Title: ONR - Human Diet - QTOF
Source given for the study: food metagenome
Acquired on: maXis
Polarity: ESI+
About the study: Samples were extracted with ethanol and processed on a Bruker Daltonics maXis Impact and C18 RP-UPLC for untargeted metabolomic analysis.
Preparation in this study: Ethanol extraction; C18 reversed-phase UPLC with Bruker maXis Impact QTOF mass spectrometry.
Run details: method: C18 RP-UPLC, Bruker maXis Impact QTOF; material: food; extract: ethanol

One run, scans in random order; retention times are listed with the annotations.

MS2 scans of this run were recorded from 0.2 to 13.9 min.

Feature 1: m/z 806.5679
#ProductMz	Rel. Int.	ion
146.9817	15.27
184.0734	100.00	C5H15NO4P+
185.0768	6.10
603.5350	3.63
621.4852	3.83
625.5161	6.93	C34H74O7P+
745.4804	3.01
749.5086	5.21
804.5499	3.28
806.5667	9.42	C46H81NO8P+ precursor
Call: Likely formula C46H80NO8P ([M+H]+, ion C46H81NO8P+). Likely class: Glycerophospholipids. Confidence 0.93. tR 9.64 min.

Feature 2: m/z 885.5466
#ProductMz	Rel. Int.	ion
184.0729	4.95
283.0197	100.00	C6H13NaO9P+
284.0221	13.26
305.9821	3.71
587.5410	4.48	C39H71O3+
602.5217	3.64
603.5325	13.21	C37H72NaO4+
625.5261	7.13
882.4897	4.23
883.5191	10.05
885.5433	19.13	C45H83NaO13P+ precursor
Call: Likely formula C45H83O13P ([M+Na]+, ion C45H83NaO13P+). Likely class: Glycerophospholipids. Confidence 0.92. tR 9.21 min.

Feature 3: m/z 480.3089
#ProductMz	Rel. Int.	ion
95.0855	6.26	C7H11+
98.9845	9.73	H4O4P+
104.1077	13.55	C5H14NO+
109.1032	3.84
125.0011	4.93
135.1178	5.54	C10H15+
155.0106	12.61	C3H8O5P+
173.0210	4.34	C3H10O6P+
184.0729	7.59	C5H15NO4P+
265.2533	5.72	C18H33O+
308.2953	18.12	C20H38NO+
309.2974	4.71
313.2737	76.37	C19H37O3+
339.2904	100.00	C21H39O3+
340.2922	26.56
Call: Ion formula C23H47NO7P+; adduct and structure open. Likely class: Glycerophospholipids. Confidence 1.00. tR 7.21 min.

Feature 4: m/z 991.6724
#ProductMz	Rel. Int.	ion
104.1072	11.37	C5H14NO+
184.0734	19.81	C5H15NO4P+
478.3293	5.24	C24H49NO6P+
496.3402	100.00	C24H51NO7P+
497.3434	26.05
498.3457	4.39
991.6719	18.23	C48H101N2O14P2+ precursor
Call: Ion formula C48H101N2O14P2+; adduct and structure open. Likely class: Glycerophospholipids. Confidence 0.98. tR 7.08 min.

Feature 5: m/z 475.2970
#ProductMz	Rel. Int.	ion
251.0478	96.58	C12H12O4P+
252.0500	9.10
269.0617	5.18
307.1099	100.00	C16H20O4P+
308.1126	20.25
309.1198	5.23
363.1719	91.75	C20H28O4P+
364.1728	13.82
365.1794	5.06
419.2393	9.73
473.3502	7.85
Call: Likely formula C28H43O4P ([M+H]+, ion C28H44O4P+). Likely class: Organic phosphoric acids and derivatives. Confidence 0.90. tR 8.43 min.
Structure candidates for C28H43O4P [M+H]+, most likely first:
- bis(2,4-ditert-butylphenyl) hydrogen phosphate, CC(C)(C)c1ccc(OP(=O)(O)Oc2ccc(C(C)(C)C)cc2C(C)(C)C)c(C(C)(C)C)c1: 0.30
- bis(2,6-ditert-butylphenyl) hydrogen phosphate, CC(C)(C)c1cccc(C(C)(C)C)c1OP(=O)(O)Oc1c(C(C)(C)C)cccc1C(C)(C)C: 0.07
- CC(C)(C)CC(C)(C)c1ccc(OP(=O)(O)Oc2ccc(C(C)(C)CC(C)(C)C)cc2)cc1: 0.04
- bis(3,5-ditert-butylphenyl) hydrogen phosphate, CC(C)(C)c1cc(OP(=O)(O)Oc2cc(C(C)(C)C)cc(C(C)(C)C)c2)cc(C(C)(C)C)c1: 0.03
- not listed: 0.56

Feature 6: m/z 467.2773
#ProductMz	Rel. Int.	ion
85.1023	3.65
95.0857	4.24	C7H11+
98.9843	25.05	H4O4P+
109.1026	5.93
136.9984	5.47
155.0105	79.93	C3H8O5P+
156.0158	4.67
184.0788	4.74
229.0462	4.84
239.2394	8.07
313.2740	100.00	C19H37O3+
314.2784	24.41
315.2807	5.16
Call: Ion formula C22H44O8P+; adduct and structure open. Likely class: Glycerophospholipids. Confidence 0.95. tR 7.22 min.

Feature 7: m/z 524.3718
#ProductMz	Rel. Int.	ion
86.0967	6.08	C5H12N+
104.1069	18.96	C5H14NO+
125.0000	5.70	C2H6O4P+
184.0735	100.00	C5H15NO4P+
185.0775	5.02
341.3053	4.07	C21H41O3+
506.3590	5.63
524.3708	20.24	C26H55NO7P+ precursor
Call: [M+H]+ of LPC 18:0, C26H54NO7P (rule-based lipid annotation). tR 7.67 min.

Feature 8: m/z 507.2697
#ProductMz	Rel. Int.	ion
176.9924	52.83	C3H7NaO5P+
177.9946	4.55
195.0029	100.00	C3H9NaO6P+
196.0048	3.87
239.2377	3.84
269.0407	12.39	C6H15NaO8P+
313.2745	93.36	C19H37O3+
314.2783	23.65
415.2219	15.15	C19H37NaO6P+
416.2258	3.09
433.2327	9.01	C19H39NaO7P+
434.2322	3.60
445.2711	5.69
446.2747	3.19
489.2583	9.74	C22H43NaO8P+
490.2641	3.92
507.2689	92.53	C22H45NaO9P+ precursor
Call: [M+Na]+ of LPG 16:0, C22H45O9P. Confidence 0.91. tR 7.21 min.

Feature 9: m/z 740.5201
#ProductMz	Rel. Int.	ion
164.0087	7.28
184.0739	30.44	C5H15NO4P+
267.2695	7.46
304.2615	9.22
306.2802	35.79	C20H36NO+
307.2853	10.13
308.2945	13.71	C20H38NO+
313.2733	20.74	C19H37O3+
337.2743	10.31	C21H37O3+
426.2362	11.28
433.2336	40.45
434.2297	10.13	C20H37NO7P+
457.2282	8.43
599.5044	20.19	C39H67O4+
600.5051	17.41
603.5340	100.00	C39H71O4+
604.5406	20.01
738.5063	16.49
Call: Ion formula C41H75NO8P+; adduct and structure open. Likely class: Glycerophospholipids. Confidence 0.98. tR 8.67 min.

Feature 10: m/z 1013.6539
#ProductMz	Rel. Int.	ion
104.1072	25.44	C5H14NO+
459.2487	32.54
460.2530	7.03
518.3222	100.00	C24H50NNaO7P+
519.3253	26.64
520.3294	4.48
1013.6539	19.45
Call: Ion formula C48H100N2NaO14P2+; adduct and structure open. Likely class: Glycerophospholipids. Confidence 0.99. tR 7.09 min.

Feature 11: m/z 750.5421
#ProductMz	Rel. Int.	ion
119.0860	14.12	C9H11+
184.0742	90.23	C5H15NO4P+
313.2742	100.00	C19H37O3+
314.2776	23.74
337.2751	79.54
338.2774	16.83
361.2741	52.15	C23H37O3+
362.2785	12.15
364.2602	13.28	C22H36O4+•
385.2741	43.99	C25H37O3+
387.2894	28.56	C25H39O3+
390.2768	12.82	C20H41NO4P+
575.4994	16.70
606.5498	21.85
609.5223	26.07
610.5245	11.68
711.4958	11.26
747.5096	15.56
Call: Ion formula C43H77NO7P+; adduct and structure open. Likely class: Glycerophospholipids. Confidence 0.91. tR 9.26 min.

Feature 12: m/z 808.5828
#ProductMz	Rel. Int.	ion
86.0963	12.07	C5H12N+
146.9819	100.00	C2H5NaO4P+
184.0736	29.35
467.2525	10.52	C23H41NaO6P+
601.5198	8.36	C39H69O4+
603.5311	21.81	C37H72NaO4+
604.5376	13.42
623.4996	32.03
624.4987	12.11
625.5187	41.53
626.5168	23.24
627.5288	7.09
747.4937	24.50
748.4974	9.56
749.5090	44.38	C41H75NaO8P+
750.5106	24.43
806.5658	44.56
808.5801	73.97	C44H84NNaO8P+ precursor
Call: Ion formula probably C44H84NNaO8P+. Likely class: Glycerophospholipids. Confidence 0.52. tR 8.41 min.

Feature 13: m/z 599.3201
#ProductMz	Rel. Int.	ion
95.0851	3.30
98.9850	4.86	H4O4P+
155.0103	18.24	C3H8O5P+
173.0213	4.09	C3H10O6P+
261.0357	3.03
265.2502	5.50
335.0735	3.18
339.2896	100.00	C21H39O3+
340.2933	26.64
Call: Likely formula C27H51O12P ([M+H]+, ion C27H52O12P+). Likely class: Glycerophospholipids. Confidence 0.99. tR 7.06 min.

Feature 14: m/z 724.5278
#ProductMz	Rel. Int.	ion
95.0855	9.08	C7H11+
105.0694	8.98	C8H9+
120.9672	10.71
133.1013	9.12	C10H13+
164.0097	8.45
184.0729	21.07	C5H15NO4P+
203.1786	16.47	C15H23+
266.2850	9.43	C18H36N+
279.2690	19.03	C19H35O+
313.2789	10.98
361.2741	100.00	C23H37O3+
362.2754	27.37
364.2613	34.94	C18H39NO4P+
542.4929	15.22	C36H64NO2+
583.5075	13.45	C39H67O3+
585.5242	17.80	C39H69O3+
601.5126	15.49
685.4358	13.59
Call: Ion formula C41H75NO7P+; adduct and structure open. Likely class: Glycerophospholipids. Confidence 0.98. tR 9.79 min.

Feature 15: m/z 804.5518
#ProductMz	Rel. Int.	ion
86.0963	5.44	C5H12N+
146.9819	40.26	C2H5NaO4P+
184.0734	100.00
185.0760	4.46
599.5084	7.57
600.5104	3.28
603.5292	4.76
621.4849	33.79
622.4928	16.98	C35H70NNaO4P+
623.4982	5.02
625.5180	10.76
745.4777	27.56	C41H71NaO8P+
746.4794	8.69
747.4847	5.26
749.5090	9.42	C41H75NaO8P+
802.5880	4.96
804.5506	33.84	C44H80NNaO8P+ precursor
Call: Ion formula C44H80NNaO8P+; adduct and structure open. Likely class: Glycerophospholipids. Confidence 0.98. tR 10.11 min.

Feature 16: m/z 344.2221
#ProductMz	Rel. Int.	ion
86.0972	8.09	C5H12N+
112.0760	11.19	C6H10NO+
135.0442	100.00	C8H7O2+
136.0473	10.63
222.1851	4.96	C14H24NO+
344.2220	22.61	C21H30NO3+ precursor
Call: C21H29NO3, seen as [M+H]+. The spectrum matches Piperolein B, O=C(CCCCCCC=Cc1ccc2c(c1)OCO2)N1CCCCC1 (MSI level 2). Class: Organoheterocyclic compounds / Benzodioxoles. tR 7.48 min.

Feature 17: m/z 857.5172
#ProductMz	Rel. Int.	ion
111.1176	4.82	C8H15+
123.1146	3.43
184.0759	3.09
265.0131	3.18
283.0190	100.00	C6H13NaO9P+
284.0224	4.91
575.5033	13.89	C37H67O4+
576.5176	4.98
577.5131	11.91
578.5090	6.65
597.4763	6.87
601.5208	17.96	C39H69O4+
603.5316	3.59
857.5145	14.43	C43H79NaO13P+ precursor
Call: Likely formula C43H79O13P ([M+Na]+, ion C43H79NaO13P+). Likely class: Glycerophospholipids. Confidence 0.96. tR 7.47 min.

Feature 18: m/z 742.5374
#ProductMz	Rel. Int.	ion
95.0850	11.46	C7H11+
164.0076	15.19
184.0737	37.89	C5H15NO4P+
306.2802	41.16	C20H36NO+
308.2952	27.81	C20H38NO+
313.2736	18.32	C19H37O3+
337.2723	24.72
339.2878	11.10
433.2352	14.11	C21H38O7P+
434.2320	9.87
598.4935	9.48
599.5005	18.27
601.5187	100.00	C39H69O4+
602.5218	45.24
603.5341	80.71	C39H71O4+
604.5368	27.32
605.5483	27.10
739.5098	10.10
Call: Ion formula C41H77NO8P+; adduct and structure open. Likely class: Glycerophospholipids. Confidence 0.99. tR 9.10 min.

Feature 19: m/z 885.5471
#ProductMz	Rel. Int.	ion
184.0795	3.39
283.0195	100.00	C6H13NaO9P+
284.0264	7.78
285.0243	3.95
286.9886	6.47
601.5170	4.83	C37H70NaO4+
602.5313	3.47
603.5334	10.70
604.5443	4.87
623.4906	3.47
625.5140	6.51
626.5228	3.75
881.5042	3.11
882.5239	5.07
883.5246	16.44
883.5796	6.03
885.5522	21.24	C45H83NaO13P+ precursor
Call: Likely formula C45H83O13P ([M+Na]+, ion C45H83NaO13P+). Likely class: Glycerophospholipids. Confidence 0.93. tR 8.01 min.

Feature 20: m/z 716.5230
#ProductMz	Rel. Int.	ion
184.0735	43.53	C5H15NO4P+
185.0753	3.93
237.2185	4.25
282.2798	8.22	C18H36NO+
306.2794	100.00	C20H36NO+
307.2823	24.57
308.2937	9.03
313.2753	4.19
314.2762	3.51
339.2858	3.69
575.5038	42.99	C37H67O4+
576.5062	18.09
577.5140	10.36
599.5038	6.77
621.4839	8.07	C34H70O7P+
622.4902	3.32
Call: Ion formula C39H75NO8P+; adduct and structure open. Likely class: Glycerophospholipids. Confidence 0.97. tR 10.13 min.

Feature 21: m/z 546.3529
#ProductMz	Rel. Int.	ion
86.0963	8.68	C5H12N+
104.1077	41.06	C5H14NO+
146.9821	27.61	C2H5NaO4P+
184.0729	16.53
341.3047	17.80	C21H41O3+
342.3116	6.54
487.2803	100.00	C23H45NaO7P+
488.2834	33.50
489.2847	15.82
546.3480	18.35	C26H54NNaO7P+ precursor
Call: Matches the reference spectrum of LPC 18:0: C26H54NO7P, ion [M+Na]+. (lysophosphatidylcholine). tR 7.70 min.

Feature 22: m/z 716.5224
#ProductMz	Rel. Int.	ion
95.0855	4.81	C7H11+
109.1019	3.91
123.1158	3.47
239.2363	6.12	C16H31O+
263.2383	4.49
282.2791	9.24	C18H36NO+
306.2794	78.27	C20H36NO+
307.2823	15.81
308.2892	3.31
313.2736	10.13	C19H37O3+
337.2744	3.03
575.5031	100.00	C37H67O4+
576.5062	41.26
577.5132	12.34
Call: [M+H]+ of PE 34:2, C39H74NO8P (rule-based lipid annotation). Sum composition; the individual chains are not resolved. tR 9.09 min.
